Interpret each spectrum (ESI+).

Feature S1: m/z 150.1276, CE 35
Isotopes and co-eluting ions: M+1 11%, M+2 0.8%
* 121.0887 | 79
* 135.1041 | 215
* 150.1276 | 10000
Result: The ion is C10H16N+. RT 2.7 min.
Peak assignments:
- 121.0887 C8H11N+•
- 135.1041 C9H13N+•
- 150.1276 precursor

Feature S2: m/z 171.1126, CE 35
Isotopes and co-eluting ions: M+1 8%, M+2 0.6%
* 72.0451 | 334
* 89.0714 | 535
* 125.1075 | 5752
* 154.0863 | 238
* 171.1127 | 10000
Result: C8H15N2O2+; most likely C8H14N2O2 as [M+H]+. No structure assigned. Likely class: Carboxylic acids and derivatives. RT 3.0 min.
Peak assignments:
- 72.0451 C3H6NO+ loss of C5H9NO
- 89.0714 C3H9N2O+ loss of C5H6O
- 125.1075 C7H13N2+ loss of CH2O2
- 154.0863 C8H12NO2+ loss of NH3
- 171.1127 precursor

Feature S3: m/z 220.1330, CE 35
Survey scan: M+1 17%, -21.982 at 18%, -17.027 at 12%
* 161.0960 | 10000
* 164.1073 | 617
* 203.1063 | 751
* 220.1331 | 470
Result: The ion is C13H18NO2+. RT 2.8 min.
Peak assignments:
- 161.0960 C11H13O+ loss of C2H5NO
- 164.1073 C10H14NO+ loss of C3H4O
- 203.1063 C13H15O2+ loss of NH3
- 220.1331 precursor

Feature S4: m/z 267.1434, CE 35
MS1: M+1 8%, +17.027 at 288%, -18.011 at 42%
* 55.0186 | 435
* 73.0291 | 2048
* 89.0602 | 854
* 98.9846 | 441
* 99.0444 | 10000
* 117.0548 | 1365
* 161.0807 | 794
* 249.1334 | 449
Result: The ion is C11H23O7+. RT 3.0 min.
Peak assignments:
- 55.0186 C3H3O+
- 73.0291 C3H5O2+
- 89.0602 C4H9O2+
- 99.0444 C5H7O2+
- 117.0548 C5H9O3+
- 161.0807 C7H13O4+
- 249.1334 C11H21O6+ loss of H2O

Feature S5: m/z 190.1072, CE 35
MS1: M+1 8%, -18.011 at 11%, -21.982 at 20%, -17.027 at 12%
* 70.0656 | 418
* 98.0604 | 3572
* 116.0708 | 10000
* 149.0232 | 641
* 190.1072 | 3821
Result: The ion is C8H16NO4+. Likely class: Carboxylic acids and derivatives. RT 3.0 min.
Peak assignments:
- 70.0656 C4H8N+
- 98.0604 C5H8NO+ loss of C3H8O3
- 116.0708 C5H10NO2+ loss of C3H6O2
- 190.1072 precursor

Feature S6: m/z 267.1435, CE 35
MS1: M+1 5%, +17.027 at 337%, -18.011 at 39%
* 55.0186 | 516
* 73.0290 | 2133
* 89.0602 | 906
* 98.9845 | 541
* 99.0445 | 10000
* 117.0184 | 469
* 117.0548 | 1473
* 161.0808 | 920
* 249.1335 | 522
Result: C11H23O7+; most likely C11H22O7 as [M+H]+. No structure assigned. RT 2.8 min.
Candidates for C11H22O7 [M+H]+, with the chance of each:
- O=C(O)CCOCCOCCOCCOCCO (in silico), p=0.04
- O=C(CCO)OCCOCCOCCOCCO (in silico), p=0.03
- O=C(CCOCCO)OCCOCCOCCO (in silico), p=0.03
- none of these, p=0.90
Peak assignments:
- 55.0186 C3H3O+
- 73.0290 C3H5O2+
- 89.0602 C4H9O2+
- 99.0445 C5H7O2+
- 117.0184 C4H5O4+
- 117.0548 C5H9O3+
- 161.0808 C7H13O4+
- 249.1335 C11H21O6+ loss of H2O

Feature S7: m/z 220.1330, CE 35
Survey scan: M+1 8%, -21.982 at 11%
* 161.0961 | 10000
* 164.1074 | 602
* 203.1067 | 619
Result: The ion is C13H18NO2+. RT 3.1 min.
Peak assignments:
- 161.0961 C11H13O+ loss of C2H5NO
- 164.1074 C10H14NO+ loss of C3H4O
- 203.1067 C13H15O2+ loss of NH3

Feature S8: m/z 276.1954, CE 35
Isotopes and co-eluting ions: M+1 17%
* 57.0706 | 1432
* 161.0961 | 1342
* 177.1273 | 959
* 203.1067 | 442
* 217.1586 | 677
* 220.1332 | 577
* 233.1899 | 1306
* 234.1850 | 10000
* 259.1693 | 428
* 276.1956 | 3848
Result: The ion is C17H26NO2+. RT 3.0 min.
Candidates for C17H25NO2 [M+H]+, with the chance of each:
- CC(C)(C)c1cc(C2CC(=O)N2)cc(C(C)(C)C)c1O (in silico), p=0.10
- 3-(3,5-ditert-butyl-2-hydroxyphenyl)prop-2-enamide, CC(C)(C)c1cc(C=CC(N)=O)c(O)c(C(C)(C)C)c1, p=0.03
- none of these, p=0.87
Peak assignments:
- 57.0706 C4H9+
- 161.0961 C11H13O+
- 177.1273 C12H17O+ loss of C5H9NO
- 203.1067 C13H15O2+ loss of C4H11N
- 217.1586 C15H21O+ loss of C2H5NO
- 220.1332 C13H18NO2+ loss of C4H8
- 233.1899 C16H25O+ loss of HNCO
- 234.1850 C15H24NO+ loss of C2H2O
- 259.1693 C17H23O2+ loss of NH3
- 276.1956 precursor

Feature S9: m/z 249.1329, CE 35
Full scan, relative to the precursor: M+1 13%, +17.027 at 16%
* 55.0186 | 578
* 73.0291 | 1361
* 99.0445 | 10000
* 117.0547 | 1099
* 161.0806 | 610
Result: The ion is C11H21O6+. RT 2.8 min.
Candidates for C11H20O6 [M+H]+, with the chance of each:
- 2-[2-[2-(2-hydroxyethoxy)ethoxy]ethoxy]ethyl prop-2-enoate, C=CC(=O)OCCOCCOCCOCCO, p=0.23
- O=C1CCOCCOCCOCCOCCO1 (in silico), p=0.04
- none of these, p=0.73
Peak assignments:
- 55.0186 C3H3O+
- 73.0291 C3H5O2+
- 99.0445 C5H7O2+
- 117.0547 C5H9O3+
- 161.0806 C7H13O4+ loss of C4H8O2

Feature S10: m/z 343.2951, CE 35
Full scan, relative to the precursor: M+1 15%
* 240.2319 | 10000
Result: The ion is C19H39N2O3+. Likely class: Carboxylic acids and derivatives. RT 2.9 min.
Peak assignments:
- 240.2319 C15H30NO+

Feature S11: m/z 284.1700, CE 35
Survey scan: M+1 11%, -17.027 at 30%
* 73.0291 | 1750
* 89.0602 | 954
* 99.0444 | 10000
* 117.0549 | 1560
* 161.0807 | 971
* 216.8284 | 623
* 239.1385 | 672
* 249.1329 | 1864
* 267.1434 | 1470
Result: C11H26NO7+; most likely C11H22O7 as [M+NH4]+. No structure assigned. RT 2.8 min.
Candidates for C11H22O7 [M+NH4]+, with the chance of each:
- O=C(O)CCOCCOCCOCCOCCO (in silico), p=0.10
- O=C(CCOCCOCCOCCO)OCCO (in silico), p=0.05
- none of these, p=0.85
Peak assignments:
- 73.0291 C3H5O2+
- 89.0602 C4H9O2+
- 99.0444 C5H7O2+
- 117.0549 C5H9O3+
- 249.1329 C11H21O6+ loss of H2O + NH3

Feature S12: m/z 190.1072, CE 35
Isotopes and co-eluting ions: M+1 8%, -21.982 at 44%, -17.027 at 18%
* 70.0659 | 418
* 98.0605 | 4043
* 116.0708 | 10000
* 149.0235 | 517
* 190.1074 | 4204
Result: The ion is C8H16NO4+. Likely class: Carboxylic acids and derivatives. RT 2.8 min.
Peak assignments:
- 70.0659 C4H8N+
- 98.0605 C5H8NO+ loss of C3H8O3
- 116.0708 C5H10NO2+ loss of C3H6O2
- 190.1074 precursor

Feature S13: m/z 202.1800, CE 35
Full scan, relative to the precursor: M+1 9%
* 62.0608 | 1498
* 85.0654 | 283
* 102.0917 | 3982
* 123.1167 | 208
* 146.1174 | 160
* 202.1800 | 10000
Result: [M+H]+ of 4-Hydroxy-1-(2-hydroxyethyl)-2,2,6,6-tetramethylpiperidine (C11H23NO2); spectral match. CC1(C)CC(O)CC(C)(C)N1CCO. RT 2.9 min.
Peak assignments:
- 62.0608 C2H8NO+
- 85.0654 C5H9O+
- 102.0917 C5H12NO+
- 123.1167 C9H15+ loss of C2H9NO2
- 146.1174 C7H16NO2+ loss of C4H8
- 202.1800 precursor

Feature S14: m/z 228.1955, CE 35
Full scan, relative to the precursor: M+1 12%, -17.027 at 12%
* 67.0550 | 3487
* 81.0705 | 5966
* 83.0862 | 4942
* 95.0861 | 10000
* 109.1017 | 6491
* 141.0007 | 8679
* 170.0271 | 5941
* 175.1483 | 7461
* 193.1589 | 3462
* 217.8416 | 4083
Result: The ion is C13H26NO2+. RT 3.1 min.
Peak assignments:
- 67.0550 C5H7+
- 81.0705 C6H9+
- 83.0862 C6H11+
- 95.0861 C7H11+
- 109.1017 C8H13+
- 175.1483 C13H19+ loss of 2 H2O + NH3
- 193.1589 C13H21O+ loss of H2O + NH3

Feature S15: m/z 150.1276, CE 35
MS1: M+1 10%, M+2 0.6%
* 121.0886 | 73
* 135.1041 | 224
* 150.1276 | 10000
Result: The ion is C10H16N+. RT 2.9 min.
Peak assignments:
- 121.0886 C8H11N+•
- 135.1041 C9H13N+•
- 150.1276 precursor

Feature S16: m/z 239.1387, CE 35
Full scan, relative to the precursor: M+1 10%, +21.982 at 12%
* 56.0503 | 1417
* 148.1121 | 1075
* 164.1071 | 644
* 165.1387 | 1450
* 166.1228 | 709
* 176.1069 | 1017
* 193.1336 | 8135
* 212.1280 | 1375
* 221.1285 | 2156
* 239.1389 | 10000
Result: The ion is C12H19N2O3+. Likely class: Carboxylic acids and derivatives. RT 2.7 min.
Candidates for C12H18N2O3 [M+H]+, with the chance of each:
- O=C(O)C1C2CNCC(C2)C2CCCC(=O)N21, p=0.04
- 2-amino-6-(2-formyl-5-methylpyrrol-1-yl)hexanoic acid, Cc1ccc(C=O)n1CCCCC(N)C(=O)O (in silico), p=0.04
- O=C(O)C1CC2(CN1)CC1(CCCC1)NC2=O, p=0.03
- none of these, p=0.89
Peak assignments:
- 56.0503 C3H6N+
- 148.1121 C10H14N+ loss of C2H5NO3
- 164.1071 C10H14NO+ loss of C2H5NO2
- 165.1387 C10H17N2+ loss of C2H2O3
- 166.1228 C10H16NO+ loss of C2H3NO2
- 176.1069 C11H14NO+ loss of CH5NO2
- 193.1336 C11H17N2O+ loss of CH2O2
- 212.1280 C11H18NO3+ loss of HCN
- 221.1285 C12H17N2O2+ loss of H2O
- 239.1389 precursor

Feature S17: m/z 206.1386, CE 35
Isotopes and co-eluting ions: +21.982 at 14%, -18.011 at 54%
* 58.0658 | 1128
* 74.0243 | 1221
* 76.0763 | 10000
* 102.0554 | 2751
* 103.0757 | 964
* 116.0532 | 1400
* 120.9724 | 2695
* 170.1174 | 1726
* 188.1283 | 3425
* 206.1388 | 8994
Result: C9H19NO4, [M+H]+: Dexpanthenol or an isomer (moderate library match). CC(C)(CO)C(O)C(=O)NCCCO. Class: Lipids and lipid-like molecules / Fatty Acyls. RT 2.7 min.
Peak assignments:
- 58.0658 C3H8N+
- 74.0243 C2H4NO2+
- 76.0763 C3H10NO+
- 102.0554 C4H8NO2+
- 103.0757 C5H11O2+
- 170.1174 C9H16NO2+ loss of 2 H2O
- 188.1283 C9H18NO3+ loss of H2O
- 206.1388 precursor

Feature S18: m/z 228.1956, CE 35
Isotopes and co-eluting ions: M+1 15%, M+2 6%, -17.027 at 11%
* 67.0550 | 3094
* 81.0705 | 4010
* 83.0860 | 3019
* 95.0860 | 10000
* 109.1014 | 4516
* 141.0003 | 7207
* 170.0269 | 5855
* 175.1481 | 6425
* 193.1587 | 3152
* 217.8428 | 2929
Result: The ion is C13H26NO2+. RT 2.9 min.
Peak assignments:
- 67.0550 C5H7+
- 81.0705 C6H9+
- 83.0860 C6H11+
- 95.0860 C7H11+
- 109.1014 C8H13+
- 175.1481 C13H19+ loss of 2 H2O + NH3
- 193.1587 C13H21O+ loss of H2O + NH3

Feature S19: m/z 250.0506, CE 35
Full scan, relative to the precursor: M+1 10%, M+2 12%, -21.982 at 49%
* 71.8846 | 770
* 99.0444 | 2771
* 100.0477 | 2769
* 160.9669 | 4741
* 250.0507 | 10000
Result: The ion is C7H17KNO4S+. This ion alone may not settle the call. RT 3.1 min.
Peak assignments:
- 99.0444 C5H7O2+
- 160.9669 C3H6KO3S+ loss of C4H11NO
- 250.0507 precursor

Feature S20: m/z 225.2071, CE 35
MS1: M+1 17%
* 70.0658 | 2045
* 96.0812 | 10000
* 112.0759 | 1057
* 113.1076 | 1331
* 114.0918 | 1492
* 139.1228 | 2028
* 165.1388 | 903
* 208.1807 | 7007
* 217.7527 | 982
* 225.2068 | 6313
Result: C12H25N4+; most likely C12H24N4 as [M+H]+. No structure assigned. RT 2.7 min.
Candidates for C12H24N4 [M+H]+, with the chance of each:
- CC1CC2NC(C)NC3NC(C)CC(N1)C23, p=0.14
- 5,12-dimethyl-1,4,8,11-tetrazacyclotetradeca-4,11-diene, CC1=NCCNCCC(C)=NCCNCC1, p=0.10
- CC1CC2NC(C)CC3NC(C)CC(N1)N32, p=0.04
- none of these, p=0.72
Peak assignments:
- 70.0658 C4H8N+
- 96.0812 C6H10N+
- 113.1076 C6H13N2+
- 139.1228 C8H15N2+ loss of C4H10N2
- 165.1388 C10H17N2+ loss of C2H8N2
- 208.1807 C12H22N3+ loss of NH3
- 225.2068 precursor

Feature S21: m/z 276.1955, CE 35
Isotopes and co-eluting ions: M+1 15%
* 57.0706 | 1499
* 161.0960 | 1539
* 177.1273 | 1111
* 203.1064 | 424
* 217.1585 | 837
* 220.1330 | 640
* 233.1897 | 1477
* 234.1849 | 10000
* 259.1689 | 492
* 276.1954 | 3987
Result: The ion is C17H26NO2+. RT 2.8 min.
Candidates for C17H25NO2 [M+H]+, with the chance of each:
- CC(C)(C)c1cc(C2CC(=O)N2)cc(C(C)(C)C)c1O (in silico), p=0.10
- 3-(3,5-ditert-butyl-2-hydroxyphenyl)prop-2-enamide, CC(C)(C)c1cc(C=CC(N)=O)c(O)c(C(C)(C)C)c1, p=0.03
- none of these, p=0.87
Peak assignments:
- 57.0706 C4H9+
- 161.0960 C11H13O+
- 177.1273 C12H17O+ loss of C5H9NO
- 203.1064 C13H15O2+ loss of C4H11N
- 217.1585 C15H21O+ loss of C2H5NO
- 220.1330 C13H18NO2+ loss of C4H8
- 233.1897 C16H25O+ loss of HNCO
- 234.1849 C15H24NO+ loss of C2H2O
- 259.1689 C17H23O2+ loss of NH3
- 276.1954 precursor

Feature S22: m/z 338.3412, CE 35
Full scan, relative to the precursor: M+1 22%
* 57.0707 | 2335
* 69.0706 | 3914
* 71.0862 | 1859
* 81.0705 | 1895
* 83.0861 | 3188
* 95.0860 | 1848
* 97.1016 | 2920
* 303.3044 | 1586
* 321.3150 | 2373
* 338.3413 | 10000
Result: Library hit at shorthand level: FA 22:1 amide | C22H43NO | [M+H]+. The chain is known only by its carbons and double bonds. Compound class: fatty acid amide. RT 3.1 min.
Peak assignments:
- 57.0707 C4H9+
- 69.0706 C5H9+
- 71.0862 C5H11+
- 81.0705 C6H9+
- 83.0861 C6H11+
- 95.0860 C7H11+
- 97.1016 C7H13+
- 303.3044 C22H39+ loss of H2O + NH3
- 321.3150 C22H41O+ loss of NH3
- 338.3413 precursor

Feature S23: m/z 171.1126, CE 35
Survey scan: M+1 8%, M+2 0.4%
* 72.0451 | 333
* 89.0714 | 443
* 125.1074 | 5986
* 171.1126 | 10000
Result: C8H15N2O2+; most likely C8H14N2O2 as [M+H]+. No structure assigned. Likely class: Carboxylic acids and derivatives. RT 2.8 min.
Peak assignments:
- 72.0451 C3H6NO+ loss of C5H9NO
- 89.0714 C3H9N2O+ loss of C5H6O
- 125.1074 C7H13N2+ loss of CH2O2
- 171.1126 precursor

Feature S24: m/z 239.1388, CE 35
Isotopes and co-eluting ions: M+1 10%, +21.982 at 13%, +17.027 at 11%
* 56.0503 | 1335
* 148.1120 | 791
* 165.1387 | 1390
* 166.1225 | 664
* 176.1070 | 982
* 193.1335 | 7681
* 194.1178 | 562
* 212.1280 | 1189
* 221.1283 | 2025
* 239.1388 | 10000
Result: The ion is C12H19N2O3+. Likely class: Carboxylic acids and derivatives. RT 2.9 min.
Candidates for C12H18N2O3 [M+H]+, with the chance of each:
- O=C(O)C1C2CNCC(C2)C2CCCC(=O)N21, p=0.04
- 2-amino-6-(2-formyl-5-methylpyrrol-1-yl)hexanoic acid, Cc1ccc(C=O)n1CCCCC(N)C(=O)O (in silico), p=0.04
- O=C(O)C1CC2(CN1)CC1(CCCC1)NC2=O, p=0.03
- none of these, p=0.89
Peak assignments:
- 56.0503 C3H6N+
- 148.1120 C10H14N+ loss of C2H5NO3
- 165.1387 C10H17N2+ loss of C2H2O3
- 166.1225 C10H16NO+ loss of C2H3NO2
- 176.1070 C11H14NO+ loss of CH5NO2
- 193.1335 C11H17N2O+ loss of CH2O2
- 194.1178 C11H16NO2+ loss of CH3NO
- 212.1280 C11H18NO3+ loss of HCN
- 221.1283 C12H17N2O2+ loss of H2O
- 239.1388 precursor

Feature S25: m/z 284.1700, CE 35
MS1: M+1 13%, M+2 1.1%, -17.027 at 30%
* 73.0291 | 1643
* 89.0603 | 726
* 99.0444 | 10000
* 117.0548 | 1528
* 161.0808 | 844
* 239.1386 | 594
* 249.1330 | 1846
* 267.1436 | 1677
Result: C11H26NO7+; most likely C11H22O7 as [M+NH4]+. No structure assigned. RT 3.0 min.
Candidates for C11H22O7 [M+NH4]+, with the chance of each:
- O=C(O)CCOCCOCCOCCOCCO (in silico), p=0.10
- O=C(CCOCCOCCOCCO)OCCO (in silico), p=0.05
- none of these, p=0.85
Peak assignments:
- 73.0291 C3H5O2+
- 89.0603 C4H9O2+
- 99.0444 C5H7O2+
- 117.0548 C5H9O3+
- 249.1330 C11H21O6+ loss of H2O + NH3
- 267.1436 C11H23O7+ loss of NH3

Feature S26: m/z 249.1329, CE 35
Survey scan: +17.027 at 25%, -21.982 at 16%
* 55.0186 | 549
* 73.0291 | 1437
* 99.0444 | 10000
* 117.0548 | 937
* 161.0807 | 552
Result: The ion is C11H21O6+. RT 3.0 min.
Peak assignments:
- 55.0186 C3H3O+
- 73.0291 C3H5O2+
- 99.0444 C5H7O2+
- 117.0548 C5H9O3+
- 161.0807 C7H13O4+ loss of C4H8O2

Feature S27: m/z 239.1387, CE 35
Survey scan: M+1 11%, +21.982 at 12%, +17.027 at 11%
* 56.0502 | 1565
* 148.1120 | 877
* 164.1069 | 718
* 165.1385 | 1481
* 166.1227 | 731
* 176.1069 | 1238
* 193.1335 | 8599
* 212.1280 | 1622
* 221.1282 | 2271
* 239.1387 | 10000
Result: The ion is C12H19N2O3+. RT 3.1 min.
Candidates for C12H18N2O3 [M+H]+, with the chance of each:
- O=C(O)C1C2CNCC(C2)C2CCCC(=O)N21, p=0.04
- 2-amino-6-(2-formyl-5-methylpyrrol-1-yl)hexanoic acid, Cc1ccc(C=O)n1CCCCC(N)C(=O)O (in silico), p=0.04
- O=C(O)C1CC2(CN1)CC1(CCCC1)NC2=O, p=0.03
- none of these, p=0.89
Peak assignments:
- 56.0502 C3H6N+
- 148.1120 C10H14N+ loss of C2H5NO3
- 164.1069 C10H14NO+ loss of C2H5NO2
- 165.1385 C10H17N2+ loss of C2H2O3
- 166.1227 C10H16NO+ loss of C2H3NO2
- 176.1069 C11H14NO+ loss of CH5NO2
- 193.1335 C11H17N2O+ loss of CH2O2
- 212.1280 C11H18NO3+ loss of HCN
- 221.1282 C12H17N2O2+ loss of H2O
- 239.1387 precursor

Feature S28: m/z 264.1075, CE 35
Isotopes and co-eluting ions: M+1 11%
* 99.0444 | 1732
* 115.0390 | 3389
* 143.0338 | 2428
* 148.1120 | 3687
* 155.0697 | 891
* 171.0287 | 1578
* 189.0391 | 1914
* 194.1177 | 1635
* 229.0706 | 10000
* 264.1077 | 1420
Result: C10H18NO7+; most likely C10H14O7 as [M+NH4]+. No structure assigned. RT 2.7 min.
Peak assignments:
- 99.0444 C5H7O2+
- 115.0390 C5H7O3+
- 143.0338 C6H7O4+
- 171.0287 C7H7O5+ loss of C3H11NO2
- 189.0391 C7H9O6+ loss of C3H9NO
- 229.0706 C10H13O6+ loss of H2O + NH3
- 264.1077 precursor

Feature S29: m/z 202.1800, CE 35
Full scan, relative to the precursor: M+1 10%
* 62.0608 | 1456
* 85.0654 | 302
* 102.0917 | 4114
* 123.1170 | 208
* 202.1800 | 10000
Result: [M+H]+, C11H23NO2, CC1(C)CC(O)CC(C)(C)N1CCO, 4-Hydroxy-1-(2-hydroxyethyl)-2,2,6,6-tetramethylpiperidine [level 2]. RT 2.7 min.
Peak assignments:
- 62.0608 C2H8NO+
- 85.0654 C5H9O+
- 102.0917 C5H12NO+
- 123.1170 C9H15+ loss of C2H9NO2
- 202.1800 precursor

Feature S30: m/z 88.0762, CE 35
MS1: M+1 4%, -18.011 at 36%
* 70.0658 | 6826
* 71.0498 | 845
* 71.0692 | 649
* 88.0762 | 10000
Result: The ion is C4H10NO+. RT 2.9 min.
Candidates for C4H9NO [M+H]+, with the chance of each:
- 3-methylazetidin-2-ol, CC1CNC1O, p=0.07
- 3-aminobut-3-en-2-ol, C=C(N)C(C)O, p=0.07
- 2-(1-Aziridinyl)ethanol, OCCN1CC1, p=0.06
- 2-aminobut-3-en-2-ol, C=CC(C)(N)O, p=0.04
- none of these, p=0.76
Peak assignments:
- 70.0658 C4H8N+ loss of H2O
- 71.0498 C4H7O+ loss of NH3
- 88.0762 precursor

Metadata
MS platform: Q Exactive
Sample: method: HILIC positive mode DDA; run type: blank
Study: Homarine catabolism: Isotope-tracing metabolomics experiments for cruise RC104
